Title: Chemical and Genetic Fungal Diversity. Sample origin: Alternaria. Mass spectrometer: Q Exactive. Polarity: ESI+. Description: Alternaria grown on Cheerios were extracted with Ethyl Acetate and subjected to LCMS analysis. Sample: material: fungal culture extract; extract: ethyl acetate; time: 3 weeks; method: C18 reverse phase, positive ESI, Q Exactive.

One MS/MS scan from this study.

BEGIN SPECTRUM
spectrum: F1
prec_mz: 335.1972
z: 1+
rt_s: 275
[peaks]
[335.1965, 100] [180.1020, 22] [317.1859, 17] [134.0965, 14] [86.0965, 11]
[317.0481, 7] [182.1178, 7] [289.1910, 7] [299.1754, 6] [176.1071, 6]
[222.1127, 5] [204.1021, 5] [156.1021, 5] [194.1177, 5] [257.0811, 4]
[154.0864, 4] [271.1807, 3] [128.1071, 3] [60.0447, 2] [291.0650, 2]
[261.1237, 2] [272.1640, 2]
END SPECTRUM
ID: Composition C18H27N2O4+; not identified further.
Peaks:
335.1965 C18H27N2O4+ precursor
317.1859 C18H25N2O3+ (loss of H2O)
299.1754 C18H23N2O2+ (loss of 2 H2O)
289.1910 C17H25N2O2+ (loss of CH2O2)
272.1640 C17H22NO2+ (loss of CH5NO2)
271.1807 C17H23N2O+ (loss of CH2O2 + H2O)
261.1237 C14H17N2O3+ (loss of C4H10O)
222.1127 C12H16NO3+
204.1021 C12H14NO2+
194.1177 C11H16NO2+
182.1178 C10H16NO2+
180.1020 C10H14NO2+
176.1071 C11H14NO+
156.1021 C8H14NO2+
154.0864 C8H12NO2+
134.0965 C9H12N+
128.1071 C7H14NO+
86.0965 C5H12N+
60.0447 C2H6NO+
